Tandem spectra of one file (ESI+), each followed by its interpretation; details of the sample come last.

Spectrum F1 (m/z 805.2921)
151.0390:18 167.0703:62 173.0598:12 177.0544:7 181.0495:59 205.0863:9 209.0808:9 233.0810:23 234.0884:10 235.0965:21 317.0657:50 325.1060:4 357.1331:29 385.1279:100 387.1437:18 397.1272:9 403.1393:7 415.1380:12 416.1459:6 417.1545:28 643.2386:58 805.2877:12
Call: Composition C39H49O18+; not identified further. Class: Lignan glycosides. (p = 0.94). It comes off at 273 s.
Fragment ions: 151.0390 = C8H7O3+; 167.0703 = C9H11O3+; 173.0598 = C11H9O2+; 177.0544 = C10H9O3+; 181.0495 = C9H9O4+; 205.0863 = C12H13O3+; 209.0808 = C11H13O4+; 233.0810 = C13H13O4+; 234.0884 = C13H14O4+•; 235.0965 = C13H15O4+; 317.0657 = C16H13O7+; 325.1060 = C19H17O5+; 357.1331 = C20H21O6+; 385.1279 = C21H21O7+; 387.1437 = C21H23O7+; 397.1272 = C22H21O7+; 403.1393 = C21H23O8+; 415.1380 = C22H23O8+; 417.1545 = C22H25O8+; 643.2386 = C33H39O13+; 805.2877 = C39H49O18+ precursor

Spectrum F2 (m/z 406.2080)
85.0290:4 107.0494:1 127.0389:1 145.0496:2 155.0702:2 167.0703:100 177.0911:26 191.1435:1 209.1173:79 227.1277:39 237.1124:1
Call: C18H32NO9+; most likely C18H28O9 as [M+NH4]+. No structure assigned. (p = 0.99). It comes off at 248 s.
Fragment ions: 167.0703 = C9H11O3+; 177.0911 = C11H13O2+; 209.1173 = C12H17O3+; 227.1277 = C12H19O4+

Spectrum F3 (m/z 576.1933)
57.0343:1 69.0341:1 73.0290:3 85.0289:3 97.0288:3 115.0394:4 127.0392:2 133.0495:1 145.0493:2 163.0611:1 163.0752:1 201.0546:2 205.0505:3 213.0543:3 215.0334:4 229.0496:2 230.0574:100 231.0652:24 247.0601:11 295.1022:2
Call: Formula only (level 4): C24H30O15, [M+NH4]+. It comes off at 263 s.
Fragment ions: 230.0574 = C13H10O4+•; 231.0652 = C13H11O4+; 247.0601 = C13H11O5+

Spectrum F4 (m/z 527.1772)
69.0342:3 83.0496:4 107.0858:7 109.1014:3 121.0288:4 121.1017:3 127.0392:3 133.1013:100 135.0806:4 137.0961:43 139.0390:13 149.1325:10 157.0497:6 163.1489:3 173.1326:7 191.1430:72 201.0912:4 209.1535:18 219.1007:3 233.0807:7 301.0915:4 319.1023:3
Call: C24H31O13+ fits the precursor and fragments; [M+H]+ of C24H30O13. Structure not assigned. It comes off at 274 s.
Fragment ions: 83.0496 = C5H7O+; 107.0858 = C8H11+; 133.1013 = C10H13+; 137.0961 = C9H13O+; 139.0390 = C7H7O3+; 149.1325 = C11H17+; 157.0497 = C7H9O4+; 173.1326 = C13H17+; 191.1430 = C13H19O+; 209.1535 = C13H21O2+; 233.0807 = C13H13O4+; 301.0915 = C13H17O8+

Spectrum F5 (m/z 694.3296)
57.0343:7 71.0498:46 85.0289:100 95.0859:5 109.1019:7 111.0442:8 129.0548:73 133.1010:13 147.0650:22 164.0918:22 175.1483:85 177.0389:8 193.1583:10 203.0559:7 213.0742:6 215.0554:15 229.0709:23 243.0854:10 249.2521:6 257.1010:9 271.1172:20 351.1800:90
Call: Composition C31H52NO16+; not identified further. (p = 0.99). It comes off at 258 s.
Fragment ions: 57.0343 = C3H5O+; 71.0498 = C4H7O+; 85.0289 = C4H5O2+; 95.0859 = C7H11+; 109.1019 = C8H13+; 111.0442 = C6H7O2+; 129.0548 = C6H9O3+; 133.1010 = C10H13+; 147.0650 = C6H11O4+; 164.0918 = C6H14NO4+; 175.1483 = C13H19+; 177.0389 = C6H9O6+; 193.1583 = C13H21O+; 203.0559 = C8H11O6+; 215.0554 = C9H11O6+; 229.0709 = C10H13O6+; 271.1172 = C13H19O6+; 351.1800 = C19H27O6+

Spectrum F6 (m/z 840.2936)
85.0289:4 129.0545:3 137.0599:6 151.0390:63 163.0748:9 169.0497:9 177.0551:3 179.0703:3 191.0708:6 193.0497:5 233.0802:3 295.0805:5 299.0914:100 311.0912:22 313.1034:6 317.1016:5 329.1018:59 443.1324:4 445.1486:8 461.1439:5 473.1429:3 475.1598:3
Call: C38H50NO20+; most likely C38H46O20 as [M+NH4]+. No structure assigned. (p = 0.93). It comes off at 253 s.
Fragment ions: 137.0599 = C8H9O2+; 151.0390 = C8H7O3+; 163.0748 = C10H11O2+; 169.0497 = C8H9O4+; 191.0708 = C11H11O3+; 193.0497 = C10H9O4+; 295.0805 = C14H15O7+; 299.0914 = C17H15O5+; 311.0912 = C18H15O5+; 317.1016 = C17H17O6+; 329.1018 = C18H17O6+; 443.1324 = C23H23O9+; 445.1486 = C23H25O9+; 461.1439 = C23H25O10+

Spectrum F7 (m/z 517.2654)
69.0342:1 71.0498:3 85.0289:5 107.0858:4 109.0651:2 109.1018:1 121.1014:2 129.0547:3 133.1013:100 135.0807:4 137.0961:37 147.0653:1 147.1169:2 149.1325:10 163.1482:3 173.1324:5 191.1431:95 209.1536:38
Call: Composition C25H41O11+; not identified further. (p = 1.00). It comes off at 269 s.
Fragment ions: 85.0289 = C4H5O2+; 133.1013 = C10H13+; 137.0961 = C9H13O+; 149.1325 = C11H17+; 173.1324 = C13H17+; 191.1431 = C13H19O+; 209.1536 = C13H21O2+

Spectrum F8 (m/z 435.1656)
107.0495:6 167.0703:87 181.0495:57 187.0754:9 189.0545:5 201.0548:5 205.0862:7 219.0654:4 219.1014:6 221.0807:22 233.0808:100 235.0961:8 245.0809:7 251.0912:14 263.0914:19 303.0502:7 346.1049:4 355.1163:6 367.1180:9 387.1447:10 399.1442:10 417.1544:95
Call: Composition C22H27O9+; not identified further. (p = 1.00). It comes off at 255 s.
Fragment ions: 107.0495 = C7H7O+; 167.0703 = C9H11O3+; 181.0495 = C9H9O4+; 187.0754 = C12H11O2+; 189.0545 = C11H9O3+; 201.0548 = C12H9O3+; 205.0862 = C12H13O3+; 219.0654 = C12H11O4+; 219.1014 = C13H15O3+; 221.0807 = C12H13O4+; 233.0808 = C13H13O4+; 235.0961 = C13H15O4+; 245.0809 = C14H13O4+; 251.0912 = C13H15O5+; 263.0914 = C14H15O5+; 303.0502 = C15H11O7+; 367.1180 = C21H19O6+; 387.1447 = C21H23O7+; 399.1442 = C22H23O7+; 417.1544 = C22H25O8+

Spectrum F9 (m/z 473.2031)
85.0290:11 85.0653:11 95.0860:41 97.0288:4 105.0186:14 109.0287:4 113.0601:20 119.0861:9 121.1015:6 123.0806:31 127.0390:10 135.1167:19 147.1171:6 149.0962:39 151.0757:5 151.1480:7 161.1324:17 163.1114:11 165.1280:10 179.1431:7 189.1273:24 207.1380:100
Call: Composition C22H33O11+; not identified further. (p = 0.99). It comes off at 258 s.
Fragment ions: 85.0290 = C4H5O2+; 85.0653 = C5H9O+; 95.0860 = C7H11+; 97.0288 = C5H5O2+; 105.0186 = C3H5O4+; 109.0287 = C6H5O2+; 113.0601 = C6H9O2+; 119.0861 = C9H11+; 121.1015 = C9H13+; 123.0806 = C8H11O+; 127.0390 = C6H7O3+; 135.1167 = C10H15+; 147.1171 = C11H15+; 149.0962 = C10H13O+; 151.0757 = C9H11O2+; 151.1480 = C11H19+; 161.1324 = C12H17+; 163.1114 = C11H15O+; 165.1280 = C11H17O+; 179.1431 = C12H19O+; 189.1273 = C13H17O+; 207.1380 = C13H19O2+

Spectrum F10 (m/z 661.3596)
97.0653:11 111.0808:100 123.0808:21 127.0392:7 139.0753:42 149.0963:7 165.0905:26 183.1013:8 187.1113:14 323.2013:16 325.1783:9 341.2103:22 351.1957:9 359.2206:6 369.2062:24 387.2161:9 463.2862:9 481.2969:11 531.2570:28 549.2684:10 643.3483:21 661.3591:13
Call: Composition C36H53O11+; not identified further. Class: Steroids and steroid derivatives. (p = 0.94). It comes off at 267 s.
Fragment ions: 97.0653 = C6H9O+; 111.0808 = C7H11O+; 123.0808 = C8H11O+; 127.0392 = C6H7O3+; 139.0753 = C8H11O2+; 149.0963 = C10H13O+; 165.0905 = C10H13O2+; 183.1013 = C10H15O3+; 187.1113 = C13H15O+; 323.2013 = C22H27O2+; 341.2103 = C22H29O3+; 351.1957 = C23H27O3+; 359.2206 = C22H31O4+; 369.2062 = C23H29O4+; 387.2161 = C23H31O5+; 463.2862 = C30H39O4+; 481.2969 = C30H41O5+; 549.2684 = C29H41O10+; 643.3483 = C36H51O10+; 661.3591 = C36H53O11+ precursor

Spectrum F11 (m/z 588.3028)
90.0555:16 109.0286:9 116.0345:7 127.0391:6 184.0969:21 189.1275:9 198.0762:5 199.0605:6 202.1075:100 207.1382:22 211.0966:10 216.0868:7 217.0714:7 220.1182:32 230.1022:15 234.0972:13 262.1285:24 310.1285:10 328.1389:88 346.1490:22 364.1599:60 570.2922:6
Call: Composition C28H46NO12+; not identified further. (p = 0.95). It comes off at 267 s.
Fragment ions: 90.0555 = C3H8NO2+; 109.0286 = C6H5O2+; 116.0345 = C4H6NO3+; 127.0391 = C6H7O3+; 184.0969 = C9H14NO3+; 189.1275 = C13H17O+; 198.0762 = C9H12NO4+; 199.0605 = C9H11O5+; 202.1075 = C9H16NO4+; 207.1382 = C13H19O2+; 211.0966 = C11H15O4+; 216.0868 = C9H14NO5+; 217.0714 = C9H13O6+; 220.1182 = C9H18NO5+; 230.1022 = C10H16NO5+; 234.0972 = C9H16NO6+; 262.1285 = C11H20NO6+; 310.1285 = C15H20NO6+; 328.1389 = C15H22NO7+; 346.1490 = C15H24NO8+; 364.1599 = C15H26NO9+; 570.2922 = C28H44NO11+

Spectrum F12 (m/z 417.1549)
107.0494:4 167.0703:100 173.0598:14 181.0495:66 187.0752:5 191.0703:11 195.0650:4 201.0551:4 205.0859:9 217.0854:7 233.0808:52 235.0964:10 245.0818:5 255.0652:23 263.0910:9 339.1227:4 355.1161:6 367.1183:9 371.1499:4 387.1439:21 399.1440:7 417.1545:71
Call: Composition C22H25O8+; not identified further. (p = 0.99). It comes off at 261 s.
Fragment ions: 107.0494 = C7H7O+; 167.0703 = C9H11O3+; 173.0598 = C11H9O2+; 181.0495 = C9H9O4+; 187.0752 = C12H11O2+; 191.0703 = C11H11O3+; 195.0650 = C10H11O4+; 201.0551 = C12H9O3+; 205.0859 = C12H13O3+; 217.0854 = C13H13O3+; 233.0808 = C13H13O4+; 235.0964 = C13H15O4+; 245.0818 = C14H13O4+; 255.0652 = C15H11O4+; 263.0910 = C14H15O5+; 339.1227 = C20H19O5+; 367.1183 = C21H19O6+; 387.1439 = C21H23O7+; 399.1440 = C22H23O7+; 417.1545 = C22H25O8+ precursor

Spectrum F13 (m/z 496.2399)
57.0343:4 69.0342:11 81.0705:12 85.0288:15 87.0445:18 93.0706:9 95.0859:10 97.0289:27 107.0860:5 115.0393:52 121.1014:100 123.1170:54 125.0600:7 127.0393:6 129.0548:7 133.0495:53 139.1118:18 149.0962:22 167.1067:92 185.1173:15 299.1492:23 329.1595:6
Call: C21H38NO12+; most likely C21H34O12 as [M+NH4]+. No structure assigned. (p = 0.98). It comes off at 254 s.
Fragment ions: 69.0342 = C4H5O+; 81.0705 = C6H9+; 85.0288 = C4H5O2+; 87.0445 = C4H7O2+; 93.0706 = C7H9+; 95.0859 = C7H11+; 97.0289 = C5H5O2+; 107.0860 = C8H11+; 115.0393 = C5H7O3+; 121.1014 = C9H13+; 123.1170 = C9H15+; 125.0600 = C7H9O2+; 127.0393 = C6H7O3+; 129.0548 = C6H9O3+; 133.0495 = C5H9O4+; 139.1118 = C9H15O+; 149.0962 = C10H13O+; 167.1067 = C10H15O2+; 185.1173 = C10H17O3+; 299.1492 = C15H23O6+; 329.1595 = C16H25O7+

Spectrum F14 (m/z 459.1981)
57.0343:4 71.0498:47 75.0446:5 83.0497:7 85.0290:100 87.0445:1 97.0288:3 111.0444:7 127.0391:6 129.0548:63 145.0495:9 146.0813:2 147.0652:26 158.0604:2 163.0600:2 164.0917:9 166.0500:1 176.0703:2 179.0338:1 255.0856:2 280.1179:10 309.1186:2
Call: C20H31N2O10+; most likely C20H27NO10 as [M+NH4]+. No structure assigned. (p = 1.00). It comes off at 243 s.
Ranked candidates for C20H27NO10 [M+NH4]+: CC1OC(OC2C(OC(C#N)c3ccccc3)OC(CO)C(O)C2O)C(O)C(O)C1O (in silico) (9%); Mandelonitrile rutinoside, CC1OC(OCC2OC(OC(C#N)c3ccccc3)C(O)C(O)C2O)C(O)C(O)C1O (8%); CC1OC(OCC2OC(Oc3ccc(CC#N)cc3)C(O)C(O)C2O)C(O)C(O)C1O (in silico) (4%); other (79%)
Fragment ions: 57.0343 = C3H5O+; 71.0498 = C4H7O+; 75.0446 = C3H7O2+; 83.0497 = C5H7O+; 85.0290 = C4H5O2+; 111.0444 = C6H7O2+; 127.0391 = C6H7O3+; 129.0548 = C6H9O3+; 145.0495 = C6H9O4+; 147.0652 = C6H11O4+; 164.0917 = C6H14NO4+; 280.1179 = C14H18NO5+

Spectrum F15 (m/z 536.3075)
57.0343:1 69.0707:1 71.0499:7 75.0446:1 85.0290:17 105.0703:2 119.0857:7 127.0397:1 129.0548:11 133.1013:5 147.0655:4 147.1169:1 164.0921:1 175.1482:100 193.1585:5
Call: C25H46NO11+; most likely C25H42O11 as [M+NH4]+. No structure assigned. (p = 0.97). It comes off at 267 s.
Fragment ions: 71.0499 = C4H7O+; 85.0290 = C4H5O2+; 119.0857 = C9H11+; 129.0548 = C6H9O3+; 133.1013 = C10H13+; 147.0655 = C6H11O4+; 175.1482 = C13H19+; 193.1585 = C13H21O+

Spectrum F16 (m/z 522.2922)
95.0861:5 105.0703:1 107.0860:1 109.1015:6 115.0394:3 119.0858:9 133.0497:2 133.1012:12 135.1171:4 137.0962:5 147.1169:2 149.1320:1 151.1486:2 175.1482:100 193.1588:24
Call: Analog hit: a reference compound | CC(C=CC1(O)C(C)CC(=O)CC1(C)C)OC1OC(COC2OCC(O)C(O)C2O)C(O)C(O)C1O | [M+NH4]+ | delta -15.9949 | -O. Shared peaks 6, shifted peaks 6. Ion C24H44NO11+, neutral C24H40O11. The formula is firmer than the structure. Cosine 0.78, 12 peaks. It comes off at 264 s.
Fragment ions: 95.0861 = C7H11+; 107.0860 = C8H11+; 109.1015 = C8H13+; 115.0394 = C5H7O3+; 119.0858 = C9H11+; 133.0497 = C5H9O4+; 133.1012 = C10H13+; 135.1171 = C10H15+; 137.0962 = C9H13O+; 149.1320 = C11H17+; 175.1482 = C13H19+; 193.1588 = C13H21O+

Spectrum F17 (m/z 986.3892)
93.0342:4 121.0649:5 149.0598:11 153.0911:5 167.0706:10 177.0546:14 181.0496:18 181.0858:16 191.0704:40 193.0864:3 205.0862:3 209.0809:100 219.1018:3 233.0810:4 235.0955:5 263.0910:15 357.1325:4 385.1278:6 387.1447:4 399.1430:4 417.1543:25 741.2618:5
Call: C45H64NO23+; most likely C45H60O23 as [M+NH4]+. No structure assigned. (p = 0.93). It comes off at 259 s.
Fragment ions: 121.0649 = C8H9O+; 149.0598 = C9H9O2+; 153.0911 = C9H13O2+; 167.0706 = C9H11O3+; 177.0546 = C10H9O3+; 181.0496 = C9H9O4+; 181.0858 = C10H13O3+; 191.0704 = C11H11O3+; 209.0809 = C11H13O4+; 263.0910 = C14H15O5+; 357.1325 = C20H21O6+; 385.1278 = C21H21O7+; 417.1543 = C22H25O8+; 741.2618 = C34H45O18+

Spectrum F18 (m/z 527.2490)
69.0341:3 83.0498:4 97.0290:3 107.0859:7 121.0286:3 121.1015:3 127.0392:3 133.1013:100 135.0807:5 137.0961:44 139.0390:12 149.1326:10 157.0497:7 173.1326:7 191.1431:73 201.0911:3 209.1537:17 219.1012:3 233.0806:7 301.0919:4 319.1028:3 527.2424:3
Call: Composition C26H39O11+; not identified further. (p = 0.94). It comes off at 274 s.
Fragment ions: 83.0498 = C5H7O+; 107.0859 = C8H11+; 133.1013 = C10H13+; 135.0807 = C9H11O+; 137.0961 = C9H13O+; 139.0390 = C7H7O3+; 149.1326 = C11H17+; 157.0497 = C7H9O4+; 173.1326 = C13H17+; 191.1431 = C13H19O+; 209.1537 = C13H21O2+; 233.0806 = C13H13O4+

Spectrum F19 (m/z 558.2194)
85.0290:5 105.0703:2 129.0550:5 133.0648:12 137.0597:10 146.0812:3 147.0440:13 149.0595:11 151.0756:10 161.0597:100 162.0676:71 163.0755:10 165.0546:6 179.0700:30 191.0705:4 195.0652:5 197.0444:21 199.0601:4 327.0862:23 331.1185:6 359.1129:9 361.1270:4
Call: C25H36NO13+; most likely C25H32O13 as [M+NH4]+. No structure assigned. (p = 0.99). It comes off at 252 s.
Fragment ions: 85.0290 = C4H5O2+; 129.0550 = C6H9O3+; 133.0648 = C9H9O+; 137.0597 = C8H9O2+; 147.0440 = C9H7O2+; 149.0595 = C9H9O2+; 151.0756 = C9H11O2+; 161.0597 = C10H9O2+; 162.0676 = C10H10O2+•; 163.0755 = C10H11O2+; 165.0546 = C9H9O3+; 179.0700 = C10H11O3+; 195.0652 = C10H11O4+; 197.0444 = C9H9O5+; 331.1185 = C18H19O6+; 361.1270 = C19H21O7+

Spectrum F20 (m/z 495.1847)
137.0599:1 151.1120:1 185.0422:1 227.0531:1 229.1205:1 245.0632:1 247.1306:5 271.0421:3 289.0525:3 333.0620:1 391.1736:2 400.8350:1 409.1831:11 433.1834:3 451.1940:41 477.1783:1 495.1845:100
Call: C22H32NaO11+; most likely C22H32O11 as [M+Na]+. No structure assigned. (p = 0.94). It comes off at 258 s.
Fragment ions: 247.1306 = C13H20NaO3+; 271.0421 = C9H12NaO8+; 289.0525 = C9H14NaO9+; 391.1736 = C19H28NaO7+; 409.1831 = C19H30NaO8+; 433.1834 = C21H30NaO8+; 451.1940 = C21H32NaO9+; 495.1845 = C22H32NaO11+ precursor

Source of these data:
Species: Phormium tenax
Instrument: Orbitrap Fusion
Material: leaf
Setting: botanical garden, adult live plants
Project: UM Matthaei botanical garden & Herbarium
